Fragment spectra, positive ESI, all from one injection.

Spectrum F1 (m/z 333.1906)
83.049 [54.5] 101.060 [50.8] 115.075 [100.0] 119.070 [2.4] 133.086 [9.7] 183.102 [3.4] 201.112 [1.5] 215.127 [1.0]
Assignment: Likely formula C16H28O7 ([M+H]+, ion C16H29O7+). Class: Fatty Acyls. Observed at 4.1 min.
Annotated peaks: m/z 133.086 C6H13O3+ | m/z 115.075 C6H11O2+ | m/z 101.060 C5H9O2+ | m/z 83.049 C5H7O+

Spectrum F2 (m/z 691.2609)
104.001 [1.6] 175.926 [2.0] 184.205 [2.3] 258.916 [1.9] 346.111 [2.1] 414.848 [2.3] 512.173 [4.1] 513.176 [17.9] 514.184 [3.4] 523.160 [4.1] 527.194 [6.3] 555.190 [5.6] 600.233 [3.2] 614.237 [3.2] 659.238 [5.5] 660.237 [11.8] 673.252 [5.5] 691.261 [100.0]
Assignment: No confident match or formula. Observed at 4.1 min.

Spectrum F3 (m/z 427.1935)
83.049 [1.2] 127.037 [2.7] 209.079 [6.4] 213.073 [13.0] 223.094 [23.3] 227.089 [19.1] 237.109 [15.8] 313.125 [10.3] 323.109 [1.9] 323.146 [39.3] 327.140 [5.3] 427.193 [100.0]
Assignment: Likely formula C19H32O9 ([M+Na]+, ion C19H32NaO9+). Observed at 4.1 min.
Annotated peaks: m/z 427.193 precursor | m/z 327.140 C14H24NaO7+ | m/z 323.146 C15H24NaO6+ | m/z 323.109 C14H20NaO7+ | m/z 313.125 C13H22NaO7+ | m/z 237.109 C11H18NaO4+ | m/z 227.089 C9H16NaO5+ | m/z 223.094 C10H16NaO4+ | m/z 213.073 C8H14NaO5+ | m/z 209.079 C9H14NaO4+ | m/z 127.037 C4H8NaO3+

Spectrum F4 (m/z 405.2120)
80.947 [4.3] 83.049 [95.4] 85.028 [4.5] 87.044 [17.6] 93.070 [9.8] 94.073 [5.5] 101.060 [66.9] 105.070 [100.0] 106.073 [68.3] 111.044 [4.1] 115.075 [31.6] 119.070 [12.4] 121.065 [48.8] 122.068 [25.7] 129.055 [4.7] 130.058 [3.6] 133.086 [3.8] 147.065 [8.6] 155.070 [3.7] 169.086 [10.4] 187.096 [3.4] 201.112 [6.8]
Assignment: Likely formula C19H32O9 ([M+H]+, ion C19H33O9+). This ion alone may not settle the call. Observed at 4.1 min.
Annotated peaks: m/z 201.112 C10H17O4+ | m/z 169.086 C9H13O3+ | m/z 147.065 C6H11O4+ | m/z 129.055 C6H9O3+ | m/z 121.065 C8H9O+ | m/z 119.070 C5H11O3+ | m/z 115.075 C6H11O2+ | m/z 111.044 C6H7O2+ | m/z 105.070 C8H9+ | m/z 101.060 C5H9O2+ | m/z 93.070 C7H9+ | m/z 87.044 C4H7O2+ | m/z 85.028 C4H5O2+ | m/z 83.049 C5H7O+

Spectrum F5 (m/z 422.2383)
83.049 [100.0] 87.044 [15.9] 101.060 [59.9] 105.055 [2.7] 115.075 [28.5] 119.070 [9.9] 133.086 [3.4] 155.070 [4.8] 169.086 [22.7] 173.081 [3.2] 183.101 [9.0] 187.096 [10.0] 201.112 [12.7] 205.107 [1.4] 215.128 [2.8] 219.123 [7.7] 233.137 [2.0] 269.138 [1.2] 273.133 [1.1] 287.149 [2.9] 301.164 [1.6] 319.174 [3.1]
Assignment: Likely formula C19H32O9 ([M+NH4]+, ion C19H36NO9+). Observed at 4.1 min.
Annotated peaks: m/z 219.123 C10H19O5+ | m/z 201.112 C10H17O4+ | m/z 187.096 C9H15O4+ | m/z 183.101 C10H15O3+ | m/z 169.086 C9H13O3+ | m/z 155.070 C8H11O3+ | m/z 119.070 C5H11O3+ | m/z 115.075 C6H11O2+ | m/z 101.060 C5H9O2+ | m/z 87.044 C4H7O2+ | m/z 83.049 C5H7O+

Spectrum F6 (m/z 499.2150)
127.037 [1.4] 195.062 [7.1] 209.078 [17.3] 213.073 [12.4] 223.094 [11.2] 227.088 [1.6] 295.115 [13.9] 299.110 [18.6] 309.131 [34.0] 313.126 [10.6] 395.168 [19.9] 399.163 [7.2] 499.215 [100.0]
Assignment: Likely formula C22H36O11 ([M+Na]+, ion C22H36NaO11+). Observed at 4.2 min.
Annotated peaks: m/z 499.215 precursor | m/z 399.163 C17H28NaO9+ | m/z 395.168 C18H28NaO8+ | m/z 313.126 C13H22NaO7+ | m/z 309.131 C14H22NaO6+ | m/z 299.110 C12H20NaO7+ | m/z 295.115 C13H20NaO6+ | m/z 227.088 C9H16NaO5+ | m/z 223.094 C10H16NaO4+ | m/z 213.073 C8H14NaO5+ | m/z 209.078 C9H14NaO4+ | m/z 195.062 C8H12NaO4+ | m/z 127.037 C4H8NaO3+

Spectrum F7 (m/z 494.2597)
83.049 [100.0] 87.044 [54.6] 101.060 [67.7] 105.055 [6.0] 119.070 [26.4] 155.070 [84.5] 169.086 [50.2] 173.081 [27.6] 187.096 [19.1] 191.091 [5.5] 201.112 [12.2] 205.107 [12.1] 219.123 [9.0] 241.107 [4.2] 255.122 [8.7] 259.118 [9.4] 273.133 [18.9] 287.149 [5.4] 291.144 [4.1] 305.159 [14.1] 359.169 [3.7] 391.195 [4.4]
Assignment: Likely formula C22H36O11 ([M+NH4]+, ion C22H40NO11+). Class: Carboxylic acids and derivatives. Observed at 4.2 min.
Annotated peaks: m/z 391.195 C18H31O9+ | m/z 305.159 C14H25O7+ | m/z 291.144 C13H23O7+ | m/z 287.149 C14H23O6+ | m/z 273.133 C13H21O6+ | m/z 259.118 C12H19O6+ | m/z 255.122 C13H19O5+ | m/z 241.107 C12H17O5+ | m/z 219.123 C10H19O5+ | m/z 205.107 C9H17O5+ | m/z 201.112 C10H17O4+ | m/z 191.091 C8H15O5+ | m/z 187.096 C9H15O4+ | m/z 173.081 C8H13O4+ | m/z 169.086 C9H13O3+ | m/z 155.070 C8H11O3+ | m/z 119.070 C5H11O3+ | m/z 105.055 C4H9O3+ | m/z 101.060 C5H9O2+ | m/z 87.044 C4H7O2+ | m/z 83.049 C5H7O+

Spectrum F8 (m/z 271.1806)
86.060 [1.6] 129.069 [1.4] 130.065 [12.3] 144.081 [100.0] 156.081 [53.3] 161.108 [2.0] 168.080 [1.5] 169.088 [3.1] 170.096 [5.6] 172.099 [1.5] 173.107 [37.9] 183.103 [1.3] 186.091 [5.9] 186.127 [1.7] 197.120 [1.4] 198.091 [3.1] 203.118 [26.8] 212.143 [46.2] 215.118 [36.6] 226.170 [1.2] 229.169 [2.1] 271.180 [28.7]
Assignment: Likely formula C17H22N2O ([M+H]+, ion C17H23N2O+). Class: Indoles and derivatives. Observed at 4.2 min.
Chance of each structure for C17H22N2O [M+H]+: N-[2-[2-(3-methylbut-2-enyl)-1H-indol-3-yl]ethyl]acetamide, CC(=O)NCCc1c(CC=C(C)C)[nH]c2ccccc12 (0.17) | Brocaeloid C, C=CC(C)(C)c1[nH]c2ccccc2c1CCNC(C)=O (0.05) | none of these (0.78)
Annotated peaks: m/z 271.180 precursor | m/z 215.118 C13H15N2O+ (C4H8 lost) | m/z 212.143 C15H18N+ (C2H5NO lost) | m/z 203.118 C12H15N2O+ (C5H8 lost) | m/z 186.091 C12H12NO+ (C5H11N lost) | m/z 173.107 C11H13N2+ (C6H10O lost) | m/z 170.096 C12H12N+ | m/z 156.081 C11H10N+ | m/z 144.081 C10H10N+ | m/z 130.065 C9H8N+

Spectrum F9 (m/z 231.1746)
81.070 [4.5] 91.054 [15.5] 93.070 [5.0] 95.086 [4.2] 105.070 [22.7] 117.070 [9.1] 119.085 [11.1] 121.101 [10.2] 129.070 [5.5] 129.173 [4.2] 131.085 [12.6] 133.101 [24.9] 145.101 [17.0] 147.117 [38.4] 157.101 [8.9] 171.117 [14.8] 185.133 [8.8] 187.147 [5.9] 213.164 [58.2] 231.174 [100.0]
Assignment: Composition C16H23O+; not identified further. Observed at 4.2 min.
Annotated peaks: m/z 231.174 precursor | m/z 213.164 C16H21+ (H2O lost) | m/z 187.147 C14H19+ (C2H4O lost) | m/z 185.133 C14H17+ (C2H6O lost) | m/z 171.117 C13H15+ (C3H8O lost) | m/z 157.101 C12H13+ (C4H10O lost) | m/z 147.117 C11H15+ (C5H8O lost) | m/z 145.101 C11H13+ (C5H10O lost) | m/z 133.101 C10H13+ (C6H10O lost) | m/z 131.085 C10H11+ | m/z 129.070 C10H9+ | m/z 121.101 C9H13+ | m/z 119.085 C9H11+ | m/z 117.070 C9H9+ | m/z 105.070 C8H9+ | m/z 95.086 C7H11+ | m/z 93.070 C7H9+ | m/z 91.054 C7H7+ | m/z 81.070 C6H9+

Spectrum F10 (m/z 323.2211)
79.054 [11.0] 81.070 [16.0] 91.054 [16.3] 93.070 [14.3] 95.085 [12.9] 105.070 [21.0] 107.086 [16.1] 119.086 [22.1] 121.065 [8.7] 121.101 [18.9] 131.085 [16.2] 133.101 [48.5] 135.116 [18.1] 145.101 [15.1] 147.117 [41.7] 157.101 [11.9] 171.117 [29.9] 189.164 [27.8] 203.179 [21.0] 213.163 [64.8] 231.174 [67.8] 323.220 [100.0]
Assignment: Composition C19H31O4+; not identified further. Observed at 4.3 min.
Annotated peaks: m/z 323.220 precursor | m/z 231.174 C16H23O+ (C3H8O3 lost) | m/z 213.163 C16H21+ | m/z 203.179 C15H23+ | m/z 189.164 C14H21+ | m/z 171.117 C13H15+ | m/z 157.101 C12H13+ | m/z 147.117 C11H15+ | m/z 145.101 C11H13+ | m/z 135.116 C10H15+ | m/z 133.101 C10H13+ | m/z 131.085 C10H11+ | m/z 121.101 C9H13+ | m/z 121.065 C8H9O+ | m/z 119.086 C9H11+ | m/z 107.086 C8H11+ | m/z 105.070 C8H9+ | m/z 95.085 C7H11+ | m/z 93.070 C7H9+ | m/z 91.054 C7H7+ | m/z 81.070 C6H9+ | m/z 79.054 C6H7+

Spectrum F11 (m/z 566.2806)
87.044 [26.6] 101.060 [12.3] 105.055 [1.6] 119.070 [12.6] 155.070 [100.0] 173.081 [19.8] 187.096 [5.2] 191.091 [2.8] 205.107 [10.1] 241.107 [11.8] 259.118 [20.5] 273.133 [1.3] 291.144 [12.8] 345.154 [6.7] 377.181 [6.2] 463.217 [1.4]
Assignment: Likely formula C25H40O13 ([M+NH4]+, ion C25H44NO13+). Class: Carboxylic acids and derivatives. Observed at 4.3 min.
Chance of each structure for C25H40O13 [M+NH4]+: COC(=O)CC(C)OC(=O)CC(C)OC(=O)CC(C)OC(=O)CC(C)OC(=O)CC(C)OC(=O)CC(C)O (in silico) (0.16) | none of these (0.84)
Annotated peaks: m/z 377.181 C17H29O9+ | m/z 345.154 C16H25O8+ | m/z 291.144 C13H23O7+ | m/z 259.118 C12H19O6+ | m/z 241.107 C12H17O5+ | m/z 205.107 C9H17O5+ | m/z 187.096 C9H15O4+ | m/z 173.081 C8H13O4+ | m/z 155.070 C8H11O3+ | m/z 119.070 C5H11O3+ | m/z 101.060 C5H9O2+ | m/z 87.044 C4H7O2+

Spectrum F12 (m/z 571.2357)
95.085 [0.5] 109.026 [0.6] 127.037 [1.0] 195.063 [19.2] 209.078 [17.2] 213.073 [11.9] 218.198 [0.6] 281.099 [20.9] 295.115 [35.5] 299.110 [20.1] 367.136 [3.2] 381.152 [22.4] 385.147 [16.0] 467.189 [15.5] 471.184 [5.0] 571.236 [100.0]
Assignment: Likely formula C25H40O13 ([M+Na]+, ion C25H40NaO13+). Class: Carboxylic acids and derivatives. Observed at 4.3 min.
Chance of each structure for C25H40O13 [M+Na]+: COC(=O)CC(C)OC(=O)CC(C)OC(=O)CC(C)OC(=O)CC(C)OC(=O)CC(C)OC(=O)CC(C)O (in silico) (0.18) | CCC(O)C(=O)OC(CC)C(=O)OC(CC)C(=O)OC(CC)C(=O)OC(CC)C(=O)OC(CC)C(=O)OC (0.04) | none of these (0.78)
Annotated peaks: m/z 571.236 precursor | m/z 385.147 C16H26NaO9+ | m/z 381.152 C17H26NaO8+ | m/z 367.136 C16H24NaO8+ | m/z 299.110 C12H20NaO7+ | m/z 295.115 C13H20NaO6+ | m/z 281.099 C12H18NaO6+ | m/z 213.073 C8H14NaO5+ | m/z 209.078 C9H14NaO4+ | m/z 195.063 C8H12NaO4+

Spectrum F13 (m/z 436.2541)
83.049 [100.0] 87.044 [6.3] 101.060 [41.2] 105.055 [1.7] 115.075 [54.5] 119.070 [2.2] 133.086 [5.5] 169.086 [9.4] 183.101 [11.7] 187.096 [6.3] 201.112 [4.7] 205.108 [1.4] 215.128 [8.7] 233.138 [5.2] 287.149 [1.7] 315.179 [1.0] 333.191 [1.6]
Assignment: Likely formula C20H34O9 ([M+NH4]+, ion C20H38NO9+). Observed at 4.3 min.
Annotated peaks: m/z 233.138 C11H21O5+ | m/z 215.128 C11H19O4+ | m/z 201.112 C10H17O4+ | m/z 187.096 C9H15O4+ | m/z 183.101 C10H15O3+ | m/z 169.086 C9H13O3+ | m/z 133.086 C6H13O3+ | m/z 115.075 C6H11O2+ | m/z 101.060 C5H9O2+ | m/z 87.044 C4H7O2+ | m/z 83.049 C5H7O+

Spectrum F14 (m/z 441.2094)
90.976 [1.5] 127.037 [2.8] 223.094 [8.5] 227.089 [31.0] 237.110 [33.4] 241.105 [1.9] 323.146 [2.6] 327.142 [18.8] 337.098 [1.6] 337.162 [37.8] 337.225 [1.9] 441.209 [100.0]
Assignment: Likely formula C20H34O9 ([M+Na]+, ion C20H34NaO9+). Observed at 4.3 min.
Annotated peaks: m/z 441.209 precursor | m/z 337.162 C16H26NaO6+ | m/z 327.142 C14H24NaO7+ | m/z 323.146 C15H24NaO6+ | m/z 241.105 C10H18NaO5+ | m/z 237.110 C11H18NaO4+ | m/z 227.089 C9H16NaO5+ | m/z 223.094 C10H16NaO4+ | m/z 127.037 C4H8NaO3+

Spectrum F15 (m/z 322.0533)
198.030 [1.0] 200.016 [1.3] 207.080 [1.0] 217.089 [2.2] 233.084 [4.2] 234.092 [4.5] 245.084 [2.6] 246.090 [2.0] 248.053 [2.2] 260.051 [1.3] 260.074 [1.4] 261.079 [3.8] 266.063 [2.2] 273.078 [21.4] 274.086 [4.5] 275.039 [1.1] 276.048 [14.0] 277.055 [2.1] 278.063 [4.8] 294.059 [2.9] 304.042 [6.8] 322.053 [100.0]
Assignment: Likely formula C18H11NO3S ([M+H]+, ion C18H12NO3S+). Observed at 4.4 min.
Annotated peaks: m/z 322.053 precursor | m/z 304.042 C18H10NO2S+ (H2O lost) | m/z 294.059 C17H12NO2S+ (CO lost) | m/z 278.063 C17H12NOS+ (CO2 lost) | m/z 276.048 C17H10NOS+ (CH2O2 lost) | m/z 274.086 C18H12NO2+ (OS lost) | m/z 273.078 C18H11NO2+• | m/z 266.063 C16H12NOS+ (C2O2 lost) | m/z 261.079 C17H11NO2+• | m/z 248.053 C16H10NS+ (C2H2O3 lost) | m/z 246.090 C17H12NO+ (CO2S lost) | m/z 245.084 C17H11NO+• | m/z 234.092 C16H12NO+ (C2O2S lost) | m/z 233.084 C16H11NO+• | m/z 217.089 C16H11N+• | m/z 207.080 C15H11O+ | m/z 200.016 C11H6NOS+

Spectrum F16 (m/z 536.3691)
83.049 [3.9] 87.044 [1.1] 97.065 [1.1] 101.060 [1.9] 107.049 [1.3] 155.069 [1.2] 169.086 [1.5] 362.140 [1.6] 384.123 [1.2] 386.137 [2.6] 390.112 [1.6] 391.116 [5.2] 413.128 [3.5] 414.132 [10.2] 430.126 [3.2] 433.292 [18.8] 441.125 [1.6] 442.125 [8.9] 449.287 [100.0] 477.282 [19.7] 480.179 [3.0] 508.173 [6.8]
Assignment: No annotation. Observed at 4.4 min.

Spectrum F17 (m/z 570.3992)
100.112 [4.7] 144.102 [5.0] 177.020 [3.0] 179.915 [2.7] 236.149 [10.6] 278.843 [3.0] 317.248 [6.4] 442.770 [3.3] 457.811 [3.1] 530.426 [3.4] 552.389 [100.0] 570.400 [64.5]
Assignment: C31H56NO8+ fits the precursor and fragments; [M+H]+ of C31H55NO8. Structure not assigned. Observed at 4.4 min.
Annotated peaks: m/z 570.400 precursor | m/z 552.389 C31H54NO7+ (H2O lost) | m/z 317.248 C21H33O2+ | m/z 236.149 C10H22NO5+ | m/z 144.102 C7H14NO2+ | m/z 100.112 C6H14N+

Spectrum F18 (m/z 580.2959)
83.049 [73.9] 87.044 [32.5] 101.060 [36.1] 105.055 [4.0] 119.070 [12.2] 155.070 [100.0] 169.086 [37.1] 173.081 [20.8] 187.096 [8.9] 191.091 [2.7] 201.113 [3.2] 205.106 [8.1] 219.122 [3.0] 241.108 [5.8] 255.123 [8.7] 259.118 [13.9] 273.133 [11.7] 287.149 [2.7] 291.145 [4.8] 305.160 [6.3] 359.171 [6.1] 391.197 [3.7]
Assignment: Likely formula C26H42O13 ([M+NH4]+, ion C26H46NO13+). Class: Carboxylic acids and derivatives. Observed at 4.4 min.
Annotated peaks: m/z 359.171 C17H27O8+ | m/z 305.160 C14H25O7+ | m/z 291.145 C13H23O7+ | m/z 273.133 C13H21O6+ | m/z 259.118 C12H19O6+ | m/z 255.123 C13H19O5+ | m/z 241.108 C12H17O5+ | m/z 205.106 C9H17O5+ | m/z 187.096 C9H15O4+ | m/z 173.081 C8H13O4+ | m/z 169.086 C9H13O3+ | m/z 155.070 C8H11O3+ | m/z 119.070 C5H11O3+ | m/z 101.060 C5H9O2+ | m/z 87.044 C4H7O2+ | m/z 83.049 C5H7O+

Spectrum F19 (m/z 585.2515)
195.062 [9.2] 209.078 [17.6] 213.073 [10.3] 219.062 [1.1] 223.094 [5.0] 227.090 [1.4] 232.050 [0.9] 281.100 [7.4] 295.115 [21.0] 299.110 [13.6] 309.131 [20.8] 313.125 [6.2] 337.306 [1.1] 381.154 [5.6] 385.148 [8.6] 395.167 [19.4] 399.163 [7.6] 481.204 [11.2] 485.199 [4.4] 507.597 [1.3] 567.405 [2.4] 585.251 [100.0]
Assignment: Likely formula C26H42O13 ([M+Na]+, ion C26H42NaO13+). Class: Carboxylic acids and derivatives. Observed at 4.4 min.
Annotated peaks: m/z 585.251 precursor | m/z 485.199 C21H34NaO11+ | m/z 481.204 C22H34NaO10+ | m/z 395.167 C18H28NaO8+ | m/z 313.125 C13H22NaO7+ | m/z 309.131 C14H22NaO6+ | m/z 299.110 C12H20NaO7+ | m/z 295.115 C13H20NaO6+ | m/z 281.100 C12H18NaO6+ | m/z 227.090 C9H16NaO5+ | m/z 223.094 C10H16NaO4+ | m/z 219.062 C10H12NaO4+ | m/z 213.073 C8H14NaO5+ | m/z 209.078 C9H14NaO4+ | m/z 195.062 C8H12NaO4+

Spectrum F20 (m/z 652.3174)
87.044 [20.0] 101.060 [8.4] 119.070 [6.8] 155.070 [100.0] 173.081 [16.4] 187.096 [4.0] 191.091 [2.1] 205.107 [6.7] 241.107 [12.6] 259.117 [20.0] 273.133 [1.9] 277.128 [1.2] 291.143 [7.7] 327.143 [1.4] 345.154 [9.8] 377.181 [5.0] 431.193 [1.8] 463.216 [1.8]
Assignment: Likely formula C29H46O15 ([M+NH4]+, ion C29H50NO15+). Class: Carboxylic acids and derivatives. Observed at 4.5 min.
Chance of each structure for C29H46O15 [M+NH4]+: COC(=O)CC(C)OC(=O)CC(C)OC(=O)CC(C)OC(=O)CC(C)OC(=O)CC(C)OC(=O)CC(C)OC(=O)CC(C)O (in silico) (0.15) | none of these (0.85)
Annotated peaks: m/z 377.181 C17H29O9+ | m/z 345.154 C16H25O8+ | m/z 291.143 C13H23O7+ | m/z 259.117 C12H19O6+ | m/z 241.107 C12H17O5+ | m/z 205.107 C9H17O5+ | m/z 187.096 C9H15O4+ | m/z 173.081 C8H13O4+ | m/z 155.070 C8H11O3+ | m/z 119.070 C5H11O3+ | m/z 101.060 C5H9O2+ | m/z 87.044 C4H7O2+

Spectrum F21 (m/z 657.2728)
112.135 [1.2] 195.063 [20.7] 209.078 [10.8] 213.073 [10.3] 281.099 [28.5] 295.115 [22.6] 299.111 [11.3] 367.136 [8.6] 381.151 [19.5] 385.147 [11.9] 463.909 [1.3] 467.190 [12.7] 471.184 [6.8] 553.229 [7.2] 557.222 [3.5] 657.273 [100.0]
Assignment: Likely formula C29H46O15 ([M+Na]+, ion C29H46NaO15+). Class: Carboxylic acids and derivatives. Observed at 4.5 min.
Chance of each structure for C29H46O15 [M+Na]+: COC(=O)CC(C)OC(=O)CC(C)OC(=O)CC(C)OC(=O)CC(C)OC(=O)CC(C)OC(=O)CC(C)OC(=O)CC(C)O (in silico) (0.18) | none of these (0.82)
Annotated peaks: m/z 657.273 precursor | m/z 553.229 C27H37O12+ | m/z 385.147 C16H26NaO9+ | m/z 381.151 C17H26NaO8+ | m/z 367.136 C16H24NaO8+ | m/z 299.111 C12H20NaO7+ | m/z 295.115 C13H20NaO6+ | m/z 281.099 C12H18NaO6+ | m/z 213.073 C8H14NaO5+ | m/z 209.078 C9H14NaO4+ | m/z 195.063 C8H12NaO4+

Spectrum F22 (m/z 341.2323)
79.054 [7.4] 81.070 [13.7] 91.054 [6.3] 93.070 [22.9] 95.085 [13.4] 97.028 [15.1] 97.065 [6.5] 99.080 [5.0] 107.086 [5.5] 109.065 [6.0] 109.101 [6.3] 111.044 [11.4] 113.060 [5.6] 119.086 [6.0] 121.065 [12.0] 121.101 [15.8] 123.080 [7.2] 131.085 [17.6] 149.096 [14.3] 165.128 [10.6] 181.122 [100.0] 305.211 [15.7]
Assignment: Composition C19H33O5+; not identified further. Observed at 4.5 min.
Annotated peaks: m/z 305.211 C19H29O3+ (2 H2O lost) | m/z 181.122 C11H17O2+ | m/z 165.128 C11H17O+ | m/z 149.096 C10H13O+ | m/z 131.085 C10H11+ | m/z 123.080 C8H11O+ | m/z 121.101 C9H13+ | m/z 121.065 C8H9O+ | m/z 119.086 C9H11+ | m/z 113.060 C6H9O2+ | m/z 111.044 C6H7O2+ | m/z 109.101 C8H13+ | m/z 109.065 C7H9O+ | m/z 107.086 C8H11+ | m/z 99.080 C6H11O+ | m/z 97.065 C6H9O+ | m/z 97.028 C5H5O2+ | m/z 95.085 C7H11+ | m/z 93.070 C7H9+ | m/z 91.054 C7H7+ | m/z 81.070 C6H9+ | m/z 79.054 C6H7+

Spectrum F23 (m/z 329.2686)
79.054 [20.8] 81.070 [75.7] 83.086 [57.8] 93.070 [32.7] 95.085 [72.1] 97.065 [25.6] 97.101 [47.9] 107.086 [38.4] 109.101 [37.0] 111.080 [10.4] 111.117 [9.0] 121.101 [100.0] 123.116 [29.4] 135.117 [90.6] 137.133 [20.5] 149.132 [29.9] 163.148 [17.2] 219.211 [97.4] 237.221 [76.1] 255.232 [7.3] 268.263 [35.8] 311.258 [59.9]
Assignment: Composition C19H37O4+; not identified further. Class: Glycerolipids. Observed at 4.5 min.
Annotated peaks: m/z 311.258 C19H35O3+ (H2O lost) | m/z 255.232 C16H31O2+ (C3H6O2 lost) | m/z 237.221 C16H29O+ (C3H8O3 lost) | m/z 219.211 C16H27+ | m/z 163.148 C12H19+ | m/z 149.132 C11H17+ | m/z 137.133 C10H17+ | m/z 135.117 C10H15+ | m/z 123.116 C9H15+ | m/z 121.101 C9H13+ | m/z 111.117 C8H15+ | m/z 111.080 C7H11O+ | m/z 109.101 C8H13+ | m/z 107.086 C8H11+ | m/z 97.101 C7H13+ | m/z 97.065 C6H9O+ | m/z 95.085 C7H11+ | m/z 93.070 C7H9+ | m/z 83.086 C6H11+ | m/z 81.070 C6H9+ | m/z 79.054 C6H7+

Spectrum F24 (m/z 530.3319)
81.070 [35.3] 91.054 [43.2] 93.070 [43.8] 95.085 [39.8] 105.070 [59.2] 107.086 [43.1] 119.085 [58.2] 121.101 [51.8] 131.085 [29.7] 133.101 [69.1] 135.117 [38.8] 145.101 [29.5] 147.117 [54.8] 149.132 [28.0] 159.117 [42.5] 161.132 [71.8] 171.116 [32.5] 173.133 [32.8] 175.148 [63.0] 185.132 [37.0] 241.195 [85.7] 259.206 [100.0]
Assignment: Likely formula C27H44O9 ([M+NH4]+, ion C27H48NO9+). Observed at 4.5 min.
Annotated peaks: m/z 259.206 C18H27O+ | m/z 241.195 C18H25+ | m/z 185.132 C14H17+ | m/z 175.148 C13H19+ | m/z 173.133 C13H17+ | m/z 171.116 C13H15+ | m/z 161.132 C12H17+ | m/z 159.117 C12H15+ | m/z 149.132 C11H17+ | m/z 147.117 C11H15+ | m/z 145.101 C11H13+ | m/z 135.117 C10H15+ | m/z 133.101 C10H13+ | m/z 131.085 C10H11+ | m/z 121.101 C9H13+ | m/z 119.085 C9H11+ | m/z 107.086 C8H11+ | m/z 105.070 C8H9+ | m/z 95.085 C7H11+ | m/z 93.070 C7H9+ | m/z 91.054 C7H7+ | m/z 81.070 C6H9+

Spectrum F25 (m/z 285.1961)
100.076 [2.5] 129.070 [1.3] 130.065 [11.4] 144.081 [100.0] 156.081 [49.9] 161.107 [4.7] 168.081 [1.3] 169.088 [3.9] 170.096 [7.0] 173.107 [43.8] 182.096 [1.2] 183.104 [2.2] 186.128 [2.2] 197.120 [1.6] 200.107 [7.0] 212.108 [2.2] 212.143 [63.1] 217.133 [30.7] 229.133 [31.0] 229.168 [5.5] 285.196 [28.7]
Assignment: Likely formula C18H24N2O ([M+H]+, ion C18H25N2O+). Class: Indoles and derivatives. Observed at 4.5 min.
Annotated peaks: m/z 285.196 precursor | m/z 229.133 C14H17N2O+ (C4H8 lost) | m/z 217.133 C13H17N2O+ (C5H8 lost) | m/z 212.143 C15H18N+ (C3H7NO lost) | m/z 200.107 C13H14NO+ (C5H11N lost) | m/z 173.107 C11H13N2+ | m/z 170.096 C12H12N+ | m/z 161.107 C10H13N2+ | m/z 156.081 C11H10N+ | m/z 144.081 C10H10N+ | m/z 130.065 C9H8N+

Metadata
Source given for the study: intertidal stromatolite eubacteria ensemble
Instrument: Q Exactive
Preparation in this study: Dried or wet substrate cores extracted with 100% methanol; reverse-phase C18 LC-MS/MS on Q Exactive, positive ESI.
Extract: methanol (100%)
Method: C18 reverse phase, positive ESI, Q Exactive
Material: stromatolite substrate core
Core depth: top
Title: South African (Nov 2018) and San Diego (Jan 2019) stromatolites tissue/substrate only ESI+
